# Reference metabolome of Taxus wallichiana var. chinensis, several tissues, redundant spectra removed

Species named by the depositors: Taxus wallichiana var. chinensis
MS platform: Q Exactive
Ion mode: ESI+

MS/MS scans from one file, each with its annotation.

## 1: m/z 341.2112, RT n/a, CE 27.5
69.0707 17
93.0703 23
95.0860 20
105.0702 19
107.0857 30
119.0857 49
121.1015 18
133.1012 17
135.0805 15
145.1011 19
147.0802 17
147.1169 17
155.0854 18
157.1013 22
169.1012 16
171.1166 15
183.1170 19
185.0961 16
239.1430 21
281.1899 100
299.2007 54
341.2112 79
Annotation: Assigned ions: 299.2007 C20H27O2+, 281.1899 C20H25O+, 119.0857 C9H11+, 107.0857 C8H11+. Ion formula C22H29O3+; adduct and structure open. Confidence 1.00.

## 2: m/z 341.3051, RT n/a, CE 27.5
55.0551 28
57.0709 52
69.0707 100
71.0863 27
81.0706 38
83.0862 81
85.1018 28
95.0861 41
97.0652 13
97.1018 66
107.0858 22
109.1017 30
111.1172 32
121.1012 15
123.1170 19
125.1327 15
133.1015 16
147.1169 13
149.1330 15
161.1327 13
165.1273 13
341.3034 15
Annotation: Peaks explained: 97.1018 C7H13+, 83.0862 C6H11+, 69.0707 C5H9+, 57.0709 C4H9+. Ion formula C21H41O3+; adduct and structure open. Confidence 1.00.

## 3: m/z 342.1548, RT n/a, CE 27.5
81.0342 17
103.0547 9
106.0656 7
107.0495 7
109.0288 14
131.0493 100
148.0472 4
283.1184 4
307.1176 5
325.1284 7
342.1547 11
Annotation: Peaks explained: 325.1284 C16H21O7+, 131.0493 C9H7O+, 109.0288 C6H5O2+, 106.0656 C7H8N+, 103.0547 C8H7+, 81.0342 C5H5O+. Ion formula C16H24NO7+; adduct and structure open. Confidence 1.00.

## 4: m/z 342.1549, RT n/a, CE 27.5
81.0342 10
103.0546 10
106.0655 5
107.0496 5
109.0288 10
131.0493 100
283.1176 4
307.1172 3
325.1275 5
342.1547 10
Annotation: Peaks explained: 131.0493 C9H7O+, 109.0288 C6H5O2+. Ion formula C16H24NO7+; adduct and structure open. Confidence 1.00.

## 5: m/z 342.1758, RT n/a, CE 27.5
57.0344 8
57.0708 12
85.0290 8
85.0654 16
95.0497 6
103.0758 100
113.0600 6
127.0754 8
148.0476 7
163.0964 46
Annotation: Fragments: 163.0964 C7H15O4+, 103.0758 C5H11O2+, 85.0654 C5H9O+. Ion C13H28NO9+, likely [M+NH4]+ of C13H24O9; structure open. Confidence 0.98.

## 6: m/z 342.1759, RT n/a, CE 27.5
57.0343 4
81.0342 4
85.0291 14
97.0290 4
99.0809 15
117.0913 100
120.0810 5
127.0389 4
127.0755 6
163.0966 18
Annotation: Fragments: 163.0966 C7H15O4+, 127.0755 C7H11O2+, 117.0913 C6H13O2+, 99.0809 C6H11O+, 97.0290 C5H5O2+, 85.0291 C4H5O2+. Ion C13H28NO9+, likely [M+NH4]+ of C13H24O9; structure open. Likely class: Fatty Acyls. Confidence 0.96.

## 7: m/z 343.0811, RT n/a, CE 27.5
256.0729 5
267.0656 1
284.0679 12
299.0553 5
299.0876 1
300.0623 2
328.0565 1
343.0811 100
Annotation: Main product ions: 299.0553 C16H11O6+, 267.0656 C16H11O4+. Ion C18H15O7+, likely [M+H]+ of C18H14O7; structure open. Confidence 0.71.
Possible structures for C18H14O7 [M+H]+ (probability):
  11% 4-(3-hydroxy-5,7-dimethoxy-4-oxochromen-2-yl)benzoic acid, COc1cc(OC)c2c(=O)c(O)c(-c3ccc(C(=O)O)cc3)oc2c1
  4% COC1=CC(=O)C(c2cc(=O)c3c(OC)cc(OC)cc3o2)=CC1=O
  85% other

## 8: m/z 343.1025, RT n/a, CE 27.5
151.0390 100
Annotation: Ion formula C15H19O9+; adduct and structure open. Confidence 0.96.

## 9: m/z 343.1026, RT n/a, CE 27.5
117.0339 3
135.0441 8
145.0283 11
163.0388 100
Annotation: Fragment formulas: 163.0388 C9H7O3+, 145.0283 C9H5O2+. Ion formula C15H19O9+; adduct and structure open. Confidence 1.00.

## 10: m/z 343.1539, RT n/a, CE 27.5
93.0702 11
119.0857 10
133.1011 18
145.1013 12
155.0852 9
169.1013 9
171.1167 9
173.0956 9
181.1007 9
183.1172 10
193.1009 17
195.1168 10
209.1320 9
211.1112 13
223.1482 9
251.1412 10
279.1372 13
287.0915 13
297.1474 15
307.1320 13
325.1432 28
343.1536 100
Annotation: Peaks explained: 325.1432 C20H21O4+, 193.1009 C15H13+, 133.1011 C10H13+. Ion formula C20H23O5+; adduct and structure open. Confidence 0.99.

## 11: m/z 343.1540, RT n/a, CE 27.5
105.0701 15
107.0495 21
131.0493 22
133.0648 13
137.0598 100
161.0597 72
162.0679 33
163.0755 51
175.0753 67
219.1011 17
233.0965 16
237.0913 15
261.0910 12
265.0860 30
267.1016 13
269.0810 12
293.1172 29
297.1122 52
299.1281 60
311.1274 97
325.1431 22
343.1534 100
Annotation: Main product ions: 311.1274 C19H19O4+, 161.0597 C10H9O2+, 137.0598 C8H9O2+. Ion formula C20H23O5+; adduct and structure open. Confidence 1.00.

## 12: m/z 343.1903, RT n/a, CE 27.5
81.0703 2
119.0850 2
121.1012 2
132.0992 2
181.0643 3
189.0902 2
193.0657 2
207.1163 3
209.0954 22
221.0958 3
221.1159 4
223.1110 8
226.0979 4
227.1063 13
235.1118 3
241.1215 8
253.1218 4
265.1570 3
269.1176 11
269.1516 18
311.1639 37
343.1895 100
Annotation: Main product ions: 311.1639 C20H23O3+, 209.0954 C15H13O+. Ion formula C21H27O4+; adduct and structure open. Confidence 0.94.
Possible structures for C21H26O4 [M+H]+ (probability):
  12% Trigonochinene d, C=CC1=C(C)C(=O)C=C2C(C)(CCC(=O)OC)C(C(=C)C)CC3OC213
  88% other

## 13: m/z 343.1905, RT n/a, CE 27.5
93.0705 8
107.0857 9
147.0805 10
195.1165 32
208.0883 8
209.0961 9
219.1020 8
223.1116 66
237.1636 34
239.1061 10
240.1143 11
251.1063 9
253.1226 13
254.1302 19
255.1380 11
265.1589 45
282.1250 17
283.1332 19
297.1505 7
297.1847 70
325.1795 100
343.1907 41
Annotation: Peaks explained: 325.1795 C21H25O3+, 297.1847 C20H25O2+, 223.1116 C16H15O+. Ion formula C21H27O4+; adduct and structure open. Confidence 1.00.

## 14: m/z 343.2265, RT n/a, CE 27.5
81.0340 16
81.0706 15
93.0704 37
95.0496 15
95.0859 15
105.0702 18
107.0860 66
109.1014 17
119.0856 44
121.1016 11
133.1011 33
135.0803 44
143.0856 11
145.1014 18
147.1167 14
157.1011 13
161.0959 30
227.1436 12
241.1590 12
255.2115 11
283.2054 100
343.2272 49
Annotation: Level 3: related to the [M+H-H2O]+ ion of Cafestol acetate, CC(=O)OCC1(O)CC23CCC4c5ccoc5CCC4(C)C2CCC1C3, with +H2 (+2.0157 Da). Ion formula C22H31O3+. The scaffold is a hypothesis.

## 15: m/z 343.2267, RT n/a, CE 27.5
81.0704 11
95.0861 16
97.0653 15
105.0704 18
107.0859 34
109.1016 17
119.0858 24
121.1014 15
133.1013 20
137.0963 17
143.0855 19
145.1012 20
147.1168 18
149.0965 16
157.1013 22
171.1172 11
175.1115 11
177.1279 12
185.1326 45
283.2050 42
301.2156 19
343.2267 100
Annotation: Peaks explained: 283.2050 C20H27O+, 185.1326 C14H17+. Ion formula C22H31O3+; adduct and structure open. Confidence 1.00.

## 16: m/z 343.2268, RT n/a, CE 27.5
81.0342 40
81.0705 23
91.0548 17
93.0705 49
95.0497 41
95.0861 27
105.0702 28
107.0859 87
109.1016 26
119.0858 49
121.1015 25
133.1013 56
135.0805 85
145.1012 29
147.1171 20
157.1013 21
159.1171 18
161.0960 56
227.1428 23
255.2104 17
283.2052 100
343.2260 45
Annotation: Peaks explained: 283.2052 C20H27O+, 135.0805 C9H11O+, 107.0859 C8H11+. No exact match. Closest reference: Cafestol acetate, CC(=O)OCC1(O)CC23CCC4c5ccoc5CCC4(C)C2CCC1C3 ([M+H-H2O]+ 341.2111), shifted by +2.0157 (+H2). That gives C22H31O3+. The scaffold is a hypothesis.

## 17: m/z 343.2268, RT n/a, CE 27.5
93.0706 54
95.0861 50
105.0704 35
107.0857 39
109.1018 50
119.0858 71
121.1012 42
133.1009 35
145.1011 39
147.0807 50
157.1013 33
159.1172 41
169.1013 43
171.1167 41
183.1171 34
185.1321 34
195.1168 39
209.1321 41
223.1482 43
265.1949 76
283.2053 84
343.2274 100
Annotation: Fragment formulas: 283.2053 C20H27O+, 265.1949 C20H25+. Ion formula C22H31O3+; adduct and structure open. Confidence 1.00.

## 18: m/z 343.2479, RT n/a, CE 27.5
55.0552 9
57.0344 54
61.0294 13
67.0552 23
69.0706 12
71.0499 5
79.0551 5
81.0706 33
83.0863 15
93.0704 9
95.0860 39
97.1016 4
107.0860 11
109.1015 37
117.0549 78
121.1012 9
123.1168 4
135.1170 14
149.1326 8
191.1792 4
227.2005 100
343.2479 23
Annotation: Fragments: 227.2005 C14H27O2+, 117.0549 C5H9O3+. Ion formula C19H35O5+; adduct and structure open. Confidence 0.97.

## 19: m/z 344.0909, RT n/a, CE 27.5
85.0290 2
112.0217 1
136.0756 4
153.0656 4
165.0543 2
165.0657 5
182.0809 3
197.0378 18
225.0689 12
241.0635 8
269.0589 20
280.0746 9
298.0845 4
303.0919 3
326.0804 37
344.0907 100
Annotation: Assigned ions: 326.0804 C13H16N3O5S+, 269.0589 C11H13N2O4S+, 225.0689 C10H13N2O2S+, 197.0378 C8H9N2O2S+. Ion C13H18N3O6S+, likely [M+H]+ of C13H17N3O6S; structure open. Confidence 0.71.

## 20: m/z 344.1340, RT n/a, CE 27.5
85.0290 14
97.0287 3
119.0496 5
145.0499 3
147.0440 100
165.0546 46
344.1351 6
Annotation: Peaks explained: 165.0546 C9H9O3+, 147.0440 C9H7O2+, 85.0290 C4H5O2+. Ion C15H22NO8+, likely [M+NH4]+ of C15H18O8; structure open. Confidence 1.00.
Possible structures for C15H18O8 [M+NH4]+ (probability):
  30% O=C(O)C=Cc1ccc(OC2OC(CO)C(O)C(O)C2O)cc1
  8% Coumaroyl Hexoside, O=C(C=Cc1ccc(O)cc1)OC1OC(CO)C(O)C(O)C1O
  5% O=C(O)C=Cc1ccccc1OC1OC(CO)C(O)C(O)C1O
  57% other

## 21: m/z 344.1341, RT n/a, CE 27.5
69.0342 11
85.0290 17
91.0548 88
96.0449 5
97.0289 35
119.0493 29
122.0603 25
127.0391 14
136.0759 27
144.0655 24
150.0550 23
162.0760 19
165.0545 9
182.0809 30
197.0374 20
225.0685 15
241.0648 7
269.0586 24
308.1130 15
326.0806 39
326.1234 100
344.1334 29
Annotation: Peaks explained: 326.1234 C15H20NO7+, 91.0548 C7H7+. Ion C15H22NO8+, likely [M+H]+ of C15H21NO8; structure open. Confidence 0.94.
Possible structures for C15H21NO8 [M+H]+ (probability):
  11% O=CC(NC(Cc1ccc(O)cc1)C(=O)O)C(O)C(O)C(O)CO (in silico)
  4% N-Fructosyl tyrosine, O=C(O)C(Cc1ccc(O)cc1)NCC1(O)OC(CO)C(O)C1O
  3% N-(1-deoxy-fructopyranos-1-yl)-tyrosine betaine, O=C(O)C(Cc1ccc(O)cc1)NCC1(O)OCC(O)C(O)C1O
  3% NC(Cc1ccc(O)cc1)C(=O)OC(C=O)C(O)C(O)C(O)CO
  79% other

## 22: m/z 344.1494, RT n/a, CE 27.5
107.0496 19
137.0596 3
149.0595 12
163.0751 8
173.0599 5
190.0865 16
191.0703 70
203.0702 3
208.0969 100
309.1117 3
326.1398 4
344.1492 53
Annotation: Fragments: 208.0969 C11H14NO3+, 191.0703 C11H11O3+, 107.0496 C7H7O+. Ion C19H22NO5+, likely [M+H]+ of C19H21NO5; structure open. Confidence 0.95.
Possible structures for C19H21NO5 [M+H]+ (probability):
  19% Oc1ccc(C2Oc3cc(O)c(C4CCCN4)c(O)c3CC2O)cc1 (in silico)
  5% Oc1ccc(C2Oc3c(c(O)cc(O)c3C3CCCN3)CC2O)cc1 (in silico)
  76% other

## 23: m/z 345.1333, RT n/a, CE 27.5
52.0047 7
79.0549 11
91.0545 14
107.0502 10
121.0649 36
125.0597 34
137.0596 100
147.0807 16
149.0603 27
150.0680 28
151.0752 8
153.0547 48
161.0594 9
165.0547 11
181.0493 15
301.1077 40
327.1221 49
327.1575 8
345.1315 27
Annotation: Fragments: 327.1221 C19H19O5+, 301.1077 C17H17O5+, 153.0547 C8H9O3+, 137.0596 C8H9O2+. Ion formula C19H21O6+; adduct and structure open. Confidence 1.00.

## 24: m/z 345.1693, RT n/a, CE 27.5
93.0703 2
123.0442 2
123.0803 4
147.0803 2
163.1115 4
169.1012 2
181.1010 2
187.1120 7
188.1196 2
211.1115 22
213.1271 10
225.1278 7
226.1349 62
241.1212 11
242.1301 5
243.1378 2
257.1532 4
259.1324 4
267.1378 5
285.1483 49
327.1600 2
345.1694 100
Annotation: Peaks explained: 285.1483 C18H21O3+, 225.1278 C16H17O+, 213.1271 C15H17O+, 211.1115 C15H15O+. Ion formula C20H25O5+; adduct and structure open. Confidence 1.00.

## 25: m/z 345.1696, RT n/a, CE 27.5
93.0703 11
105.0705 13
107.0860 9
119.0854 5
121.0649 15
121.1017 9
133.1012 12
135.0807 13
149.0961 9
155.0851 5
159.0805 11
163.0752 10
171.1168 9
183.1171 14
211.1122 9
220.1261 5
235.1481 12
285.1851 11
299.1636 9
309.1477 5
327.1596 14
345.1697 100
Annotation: Fragment formulas: 327.1596 C20H23O4+, 183.1171 C14H15+, 121.0649 C8H9O+. Ion formula C20H25O5+; adduct and structure open. Confidence 1.00.
